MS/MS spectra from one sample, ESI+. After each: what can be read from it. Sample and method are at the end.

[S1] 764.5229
• (625.511 130)
• (624.507 430)
• (623.504 999) = C41H67O4+
• (354.277 42)
• (313.274 61) = C19H37O3+
• (239.236 57) = C16H31O+
• (209.080 39)
• (185.076 73)
• (184.073 625) = C5H15NO4P+
• (137.056 39)
Annotation: The ion is C43H75NO8P+. Class: Glycerophospholipids. Estimated probability 0.99. Observed at 8.6 min.

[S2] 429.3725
• (429.373 95) = precursor
• (205.122 168) = C13H17O2+
• (191.106 116) = C12H15O2+
• (177.090 157) = C11H13O2+
• (166.094 87)
• (165.090 999) = C10H13O2+
• (164.082 92)
• (163.112 134) = C11H15O+
• (149.096 99) = C10H13O+
• (137.096 67) = C9H13O+
Annotation: The ion is C29H49O2+. Class: Prenol lipids. Estimated probability 0.99. Observed at 11.0 min.
Structure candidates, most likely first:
- Cc1c(C)c2c(c(C)c1O)C=CC(C)(CCCC(C)CCCC(C)CCCC(C)C)O2 as [M+H]+ 12%
- Tocopherylquinone, CC1=C(C)C(=O)C(CCC(C)(O)CCCC(C)CCCC(C)CCCC(C)C)=C(C)C1=O as [M+H-H2O]+ 9%
- Cc1c(C)c2c(c(C)c1O)CCC(C)(CCCC(C)CCCC(C)CCCC(C)(C)O)O2 as [M+H-H2O]+ 4%
- 13-hydroxy-alpha-tocopherol, Cc1c(C)c2c(c(C)c1O)CCC(C)(CCCC(C)CCCC(C)CCCC(C)CO)O2 as [M+H-H2O]+ 3%
- none of these 72%

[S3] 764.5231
• (761.621 38)
• (625.515 101) = C41H69O4+
• (624.506 497)
• (623.503 999) = C41H67O4+
• (313.272 58) = C19H37O3+
• (237.108 41)
• (209.079 37)
• (185.076 83)
• (184.073 536) = C5H15NO4P+
• (109.101 43) = C8H13+
Annotation: The ion is C43H75NO8P+. Class: Glycerophospholipids. Estimated probability 0.99. Observed at 8.5 min.

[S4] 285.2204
• (197.133 999) = C15H17+
• (185.133 655) = C14H17+
• (183.114 358)
• (181.099 376)
• (169.100 401) = C13H13+
• (155.085 753) = C12H11+
• (143.085 444) = C11H11+
• (133.100 403) = C10H13+
• (109.101 538) = C8H13+
• (95.085 470) = C7H11+
Annotation: The ion is C20H29O+. Estimated probability 1.00. Observed at 7.1 min.

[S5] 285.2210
• (185.132 588) = C14H17+
• (173.132 881) = C13H17+
• (171.116 245) = C13H15+
• (169.100 334) = C13H13+
• (159.116 999) = C12H15+
• (155.084 215) = C12H11+
• (145.101 280) = C11H13+
• (143.085 404) = C11H11+
• (131.085 693) = C10H11+
• (117.069 723) = C9H9+
Annotation: C20H29O+; most likely C20H28O as [M+H]+. No structure assigned. Estimated probability 0.84. Observed at 7.3 min.
Structure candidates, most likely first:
- Dehydroabietal, CC(C)c1ccc2c(c1)CCC1C(C)(C=O)CCCC21C as [M+H]+ 42%
- 7alpha-hydroxydehydroabietinol, CC(C)c1ccc2c(c1)C(O)CC1C(C)(CO)CCCC21C as [M+H-H2O]+ 17%
- CC(C)c1ccc2c(c1)CCC1C2(C)CCC(O)C12CC2 as [M+H]+ 8%
- CC(C)c1ccc2c(c1)CCC1C(C)(C)C(=O)CCC21C as [M+H]+ 6%
- none of these 27%

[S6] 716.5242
• (577.507 82)
• (576.508 426)
• (575.503 999) = C37H67O4+
• (237.222 58)
• (209.077 102)
• (197.079 66)
• (184.073 90) = C5H15NO4P+
• (181.082 65)
• (137.058 62)
• (123.040 90)
Annotation: The ion is C39H75NO8P+. Estimated probability 0.98. Observed at 9.6 min.

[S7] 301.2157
• (284.295 284)
• (253.195 809) = C19H25+
• (211.149 368)
• (197.131 664) = C15H17+
• (185.132 255) = C14H17+
• (183.118 318)
• (159.116 701) = C12H15+
• (155.085 472) = C12H11+
• (149.096 999) = C10H13O+
• (117.068 491) = C9H9+
Annotation: The ion is C20H29O2+. Estimated probability 1.00. Observed at 6.5 min.

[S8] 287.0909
• (287.092 117) = precursor
• (168.037 74)
• (167.033 999) = C8H7O4+
• (148.047 40)
• (147.043 386) = C9H7O2+
• (119.049 146) = C8H7O+
• (91.054 48) = C7H7+ benzyl/tropylium
Annotation: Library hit: Sakuranetin; C16H14O5; [M+H]+; COc1cc(O)c2c(c1)OC(c1ccc(O)cc1)CC2=O. No standard was run, so an isomer is possible. Observed at 5.7 min.

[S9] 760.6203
• (760.616 52) = precursor
• (624.506 101)
• (623.503 392)
• (185.075 69)
• (184.072 999) = C5H15NO4P+
• (123.040 32)
Annotation: Level 3: PC O-35:1 | C43H86NO7P | [M+H]+. Only the total of carbons and double bonds is known. Observed at 8.6 min.

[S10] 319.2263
• (277.180 875) = C17H25O3+
• (259.169 999) = C17H23O2+
• (241.157 420) = C17H21O+
• (201.127 285) = C14H17O+
• (199.147 311) = C15H19+
• (161.132 274) = C12H17+
• (157.101 407) = C12H13+
• (151.111 282) = C10H15O+
• (147.116 281) = C11H15+
• (135.116 287) = C10H15+
Annotation: The ion is C20H31O3+. Estimated probability 1.00. Observed at 6.1 min.

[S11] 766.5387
• (627.525 108)
• (626.523 508) = C37H73NO4P+
• (625.519 999) = C41H69O4+
• (393.299 33)
• (340.293 74)
• (339.289 377) = C21H39O3+
• (330.279 51) = C22H36NO+
• (265.254 52)
• (203.179 57) = C15H23+
• (184.072 54) = C5H15NO4P+
Annotation: The ion is C43H77NO8P+. Estimated probability 0.96. Observed at 9.5 min.

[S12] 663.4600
• (345.153 43)
• (344.228 209)
• (343.224 999)
• (342.213 37)
• (341.207 148) = C20H30NaO3+
• (325.213 60)
• (316.197 46)
• (315.193 386)
• (313.176 43) = C18H26NaO3+
• (197.077 40) = C8H14NaO4+
Annotation: The ion is C40H64NaO6+. Estimated probability 1.00. Observed at 6.8 min.

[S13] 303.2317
• (215.142 999) = C15H19O+
• (187.146 332)
• (180.112 496)
• (165.091 922) = C10H13O2+
• (159.116 432) = C12H15+
• (149.096 524) = C10H13O+
• (145.101 324) = C11H13+
• (123.115 421)
• (121.100 488) = C9H13+
• (119.086 333) = C9H11+
Annotation: The ion is C20H31O2+. Estimated probability 1.00. Observed at 7.4 min.
Structure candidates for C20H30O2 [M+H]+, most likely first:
- Oryzalexin A, C=CC1(C)C=C2C(=O)CC3C(C)(C)C(O)CCC3(C)C2CC1 12%
- none of these 88%

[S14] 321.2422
• (273.222 230) = C19H29O+
• (199.147 431)
• (189.163 440) = C14H21+
• (187.147 999) = C14H19+
• (175.147 438) = C13H19+
• (161.132 276) = C12H17+
• (159.116 270) = C12H15+
• (147.116 328) = C11H15+
• (145.100 315) = C11H13+
• (133.101 312) = C10H13+
Annotation: The ion is C20H33O3+. Estimated probability 1.00. Observed at 6.0 min.

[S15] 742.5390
• (603.527 83)
• (602.521 427)
• (601.519 999) = C39H69O4+
• (599.501 56) = C39H67O4+
• (306.278 51) = C20H36NO+
• (265.252 74) = C18H33O+
• (184.073 263) = C5H15NO4P+
• (123.041 50)
• (121.101 43) = C9H13+
• (109.100 51) = C8H13+
Annotation: The ion is C41H77NO8P+. Class: Glycerophospholipids. Estimated probability 0.99. Observed at 9.8 min.

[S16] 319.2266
• (319.229 441)
• (215.142 535) = C15H19O+
• (185.133 999) = C14H17+
• (173.132 641) = C13H17+
• (157.101 449) = C12H13+
• (149.096 462) = C10H13O+
• (145.100 559) = C11H13+
• (143.084 441) = C11H11+
• (121.101 726) = C9H13+
• (105.069 476) = C8H9+
Annotation: The ion is C20H31O3+. Estimated probability 0.99. Observed at 5.7 min.

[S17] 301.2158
• (163.111 83) = C11H15O+
• (159.116 54) = C12H15+
• (151.111 65) = C10H15O+
• (150.099 104)
• (149.095 999) = C10H13O+
• (147.117 49) = C11H15+
• (121.101 184) = C9H13+
• (109.101 80) = C8H13+
• (107.085 68) = C8H11+
• (105.069 78) = C8H9+
Annotation: C20H29O2+; most likely C20H28O2 as [M+H]+. No structure assigned. Estimated probability 0.92. Observed at 6.4 min.
Structure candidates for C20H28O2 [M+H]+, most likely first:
- Triptonoterpene, CC(C)c1ccc2c(c1O)CCC1C(C)(C)C(=O)CCC21C 6%
- CC(C)c1ccc2c(c1)CCC1C(C)(CCC(=O)C1(C)C)O2 (in silico) 6%
- none of these 88%

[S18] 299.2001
• (215.141 94) = C15H19O+
• (201.128 92)
• (175.111 151) = C12H15O+
• (150.099 135)
• (149.095 999) = C10H13O+
• (147.116 185) = C11H15+
• (133.065 109) = C9H9O+
• (121.101 286) = C9H13+
• (119.085 99) = C9H11+
• (105.069 208) = C8H9+
Annotation: The ion is C20H27O2+. Estimated probability 0.99. Observed at 7.0 min.

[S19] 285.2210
• (211.147 250) = C16H19+
• (201.126 550) = C14H17O+
• (189.127 421) = C13H17O+
• (183.116 263) = C14H15+
• (171.116 362) = C13H15+
• (169.099 203)
• (155.084 336) = C12H11+
• (145.100 999) = C11H13+
• (143.084 410) = C11H11+
• (129.069 308) = C10H9+
Annotation: The ion is C20H29O+. Estimated probability 1.00. Observed at 5.9 min.

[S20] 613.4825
• (613.481 999) = precursor
• (595.473 191) = C39H63O4+
• (337.273 150) = C21H37O3+
• (335.258 439) = C21H35O3+
• (261.221 274) = C18H29O+
• (147.116 171) = C11H15+
• (135.116 145) = C10H15+
• (121.100 163) = C9H13+
• (109.100 148) = C8H13+
• (95.085 141) = C7H11+
Annotation: C39H65O5+; most likely C39H64O5 as [M+H]+. No structure assigned. Estimated probability 0.93. Observed at 9.5 min.

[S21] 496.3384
• (496.341 87) = precursor
• (313.273 78) = C19H37O3+
• (267.125 80)
• (237.110 86) = C13H17O4+
• (185.075 121)
• (184.073 999) = C5H15NO4P+
• (125.001 78)
• (123.081 111) = C8H11O+
• (123.041 162)
• (104.107 234) = C5H14NO+
Annotation: lysophosphatidylcholine; LPC 16:0; C24H50NO7P; [M+H]+. Branching and the place of the chain on the backbone are not determined. Observed at 7.1 min.

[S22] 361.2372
• (301.215 73) = C20H29O2+
• (163.111 96) = C11H15O+
• (151.111 130) = C10H15O+
• (150.099 122)
• (149.096 999) = C10H13O+
• (123.115 61) = C9H15+
• (121.100 182) = C9H13+
• (109.101 113) = C8H13+
• (107.085 64) = C8H11+
• (105.069 60) = C8H9+
Annotation: C22H33O4+; most likely C22H32O4 as [M+H]+. No structure assigned. Estimated probability 0.89. Observed at 6.4 min.

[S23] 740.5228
• (601.512 84)
• (600.506 420)
• (599.503 999) = C39H67O4+
• (330.279 57) = C22H36NO+
• (314.277 86)
• (313.273 415) = C19H37O3+
• (239.237 60) = C16H31O+
• (203.178 70) = C15H23+
• (133.100 38)
• (95.085 43) = C7H11+
Annotation: phosphatidylethanolamine; PE 36:4; C41H74NO8P; [M+H]+. Observed at 9.3 min.

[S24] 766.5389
• (627.525 117)
• (626.522 521) = C37H73NO4P+
• (625.519 999) = C41H69O4+
• (356.294 45) = C24H38NO+
• (313.271 53) = C19H37O3+
• (239.236 44) = C16H31O+
• (203.178 32)
• (184.073 57) = C5H15NO4P+
Annotation: The ion is C43H77NO8P+. Estimated probability 0.99. Observed at 10.0 min.

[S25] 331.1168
• (331.116 45) = precursor
• (198.047 88)
• (197.044 999) = C9H9O5+
• (183.024 32)
• (182.020 323) = C8H6O5+•
• (164.010 66)
• (161.060 95) = C10H9O2+
• (154.025 48)
• (136.015 107) = C7H4O3+•
• (133.065 33)
Annotation: C18H19O6+; most likely C18H18O6 as [M+H]+. No structure assigned. Estimated probability 0.98. Observed at 6.2 min.
Structure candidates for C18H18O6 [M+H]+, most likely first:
- hamiltone a, COc1ccc(C2CC(=O)c3c(cc(OC)c(O)c3OC)O2)cc1 23%
- 3',6'-dihydroxy-2',4,4'-trimethoxy-chalcone, COc1ccc(C=CC(=O)c2c(O)cc(OC)c(O)c2OC)cc1 3%
- COc1ccc(C2CC(=O)c3c(cc(OC)c(OC)c3O)O2)cc1 3%
- none of these 71%

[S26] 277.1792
• (277.178 915) = precursor
• (259.169 999) = C17H23O2+
• (241.158 530) = C17H21O+
• (173.096 573)
• (161.132 699) = C12H17+
• (157.101 524) = C12H13+
• (145.100 514) = C11H13+
• (107.085 636) = C8H11+
• (105.069 678) = C8H9+
• (95.085 600) = C7H11+
Annotation: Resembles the [M+H]+ spectrum of 4-hydroxy-6-[2-(2-methyl-1,2,4a,5,6,7,8,8a-octahydronaphthalen-1-yl)ethyl]oxan-2-one (CC1C=CC2CCCCC2C1CCC1CC(O)CC(=O)O1, m/z 293.2111); the precursor differs by -CH4. 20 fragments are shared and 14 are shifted. So [M+H]+ of C17H24O3. The link is tentative. Observed at 6.2 min.

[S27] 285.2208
• (197.132 999) = C15H17+
• (185.132 724) = C14H17+
• (183.116 610) = C14H15+
• (173.132 368) = C13H17+
• (169.101 534) = C13H13+
• (159.116 385) = C12H15+
• (155.085 959) = C12H11+
• (143.085 385) = C11H11+
• (141.069 375) = C11H9+
• (109.100 441) = C8H13+
Annotation: The ion is C20H29O+. Estimated probability 1.00. Observed at 6.4 min.

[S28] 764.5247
• (761.621 81)
• (625.510 163)
• (624.506 487)
• (623.503 875) = C41H67O4+
• (354.280 61) = C24H36NO+
• (209.076 63)
• (185.075 137)
• (184.073 999) = C5H15NO4P+
• (137.057 95)
• (123.040 103)
Annotation: The ion is C43H75NO8P+. Estimated probability 0.99. Observed at 8.3 min.

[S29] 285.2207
• (229.158 834) = C16H21O+
• (211.147 999) = C16H19+
• (199.146 719) = C15H19+
• (197.132 818) = C15H17+
• (185.132 893) = C14H17+
• (183.116 746) = C14H15+
• (169.101 979) = C13H13+
• (157.101 640) = C12H13+
• (155.085 840) = C12H11+
• (143.085 889) = C11H11+
Annotation: The ion is C20H29O+. Estimated probability 0.99. Observed at 6.2 min.

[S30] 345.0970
• (345.097 673) = precursor
• (330.073 199) = C17H14O7+•
• (316.054 163)
• (315.049 999) = C16H11O7+
• (313.066 91)
• (312.062 597) = C17H12O6+•
• (297.041 50)
• (287.055 64) = C15H11O6+
• (240.077 111)
• (213.039 83) = C9H9O6+
Annotation: C18H16O7, [M+H]+: Nevadensin or an isomer (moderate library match). COc1ccc(-c2cc(=O)c3c(O)c(OC)c(O)c(OC)c3o2)cc1. Observed at 5.8 min.

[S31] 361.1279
• (361.127 54) = precursor
• (198.047 83)
• (197.044 999) = C9H9O5+
• (191.070 230) = C11H11O3+
• (182.020 211) = C8H6O5+•
• (164.010 72)
• (163.075 53) = C10H11O2+
• (136.016 43)
Annotation: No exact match. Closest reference: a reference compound, COc1ccc(C=CC(=O)c2ccc(OC)cc2OC)c(OC)c1 ([M+H]+ 329.1384), shifted by +31.9898 (+O2). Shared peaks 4, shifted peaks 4. Ion C19H21O7+, neutral C19H20O7. The scaffold is a hypothesis. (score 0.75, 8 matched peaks). Observed at 5.9 min.

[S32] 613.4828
• (613.482 999) = precursor
• (595.474 166)
• (337.272 149) = C21H37O3+
• (335.258 433) = C21H35O3+
• (261.221 191) = C18H29O+
• (259.205 163) = C18H27O+
• (159.117 144) = C12H15+
• (147.116 135) = C11H15+
• (109.101 145) = C8H13+
• (95.085 125) = C7H11+
Annotation: C39H65O5+; most likely C39H64O5 as [M+H]+. No structure assigned. Class: Glycerolipids. Estimated probability 0.95. Observed at 10.0 min.

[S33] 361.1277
• (361.127 51) = precursor
• (198.047 89)
• (197.044 999) = C9H9O5+
• (192.072 36)
• (191.069 227) = C11H11O3+
• (183.024 35)
• (182.020 236) = C8H6O5+•
• (164.010 77)
• (163.075 51) = C10H11O2+
• (136.014 64)
Annotation: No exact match. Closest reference: a known compound, COc1ccc(C=CC(=O)c2ccc(OC)cc2OC)c(OC)c1 ([M+H]+ 329.1384), shifted by +31.9898 (+O2). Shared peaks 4, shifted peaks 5. Ion C19H21O7+, neutral C19H20O7. The formula is firmer than the structure. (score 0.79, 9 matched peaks). Observed at 5.8 min.

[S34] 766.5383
• (627.526 92)
• (626.521 430)
• (625.518 999) = C41H69O4+
• (624.507 95) = C37H71NO4P+
• (623.500 134)
• (340.292 100)
• (339.288 390) = C21H39O3+
• (203.178 80) = C15H23+
• (184.074 175) = C5H15NO4P+
• (123.041 74)
Annotation: The ion is C43H77NO8P+. Class: Glycerophospholipids. Estimated probability 0.99. Observed at 9.4 min.

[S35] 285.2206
• (197.132 999) = C15H17+
• (185.132 455) = C14H17+
• (183.115 515) = C14H15+
• (169.101 319) = C13H13+
• (159.116 290) = C12H15+
• (155.085 853) = C12H11+
• (143.085 329) = C11H11+
• (141.070 295) = C11H9+
• (131.084 296) = C10H11+
• (109.100 467) = C8H13+
Annotation: The ion is C20H29O+. Estimated probability 1.00. Observed at 7.1 min.

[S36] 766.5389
• (627.525 121)
• (626.523 476)
• (625.518 999) = C41H69O4+
• (340.292 93)
• (339.289 347) = C21H39O3+
• (330.278 50) = C22H36NO+
• (265.253 43) = C18H33O+
• (203.179 69) = C15H23+
• (184.073 57) = C5H15NO4P+
• (119.084 41) = C9H11+
Annotation: The ion is C43H77NO8P+. Estimated probability 0.96. Observed at 9.4 min.

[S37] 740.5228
• (601.513 84) = C39H69O4+
• (600.506 413)
• (599.503 999) = C39H67O4+
• (314.277 92)
• (313.273 335) = C19H37O3+
• (239.236 51) = C16H31O+
• (237.107 60)
• (203.179 97) = C15H23+
• (123.041 64)
• (95.085 58) = C7H11+
Annotation: Level 3: PE 36:4 | C41H74NO8P | [M+H]+. Observed at 9.2 min.

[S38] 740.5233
• (601.511 98)
• (600.505 441)
• (599.503 999) = C39H67O4+
• (330.279 67) = C22H36NO+
• (314.277 89)
• (313.273 419) = C19H37O3+
• (239.236 68) = C16H31O+
• (203.179 66) = C15H23+
• (133.100 40)
• (95.085 44) = C7H11+
Annotation: [M+H]+ of PE 36:4, C41H74NO8P (rule-based lipid annotation). Sum composition; the individual chains are not resolved. Observed at 9.3 min.

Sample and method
Study organism: Homo sapiens
Instrument: maXis
Study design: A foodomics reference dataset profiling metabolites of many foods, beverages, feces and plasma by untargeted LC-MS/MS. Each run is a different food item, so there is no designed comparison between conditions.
Sample metadata: extract: ethanol; material: oregano; method: C18 RP-UHPLC, positive polarity, Bruker maXis Impact
Dataset: CIAO C18-LC-MS/MS Positive Polarity
Repository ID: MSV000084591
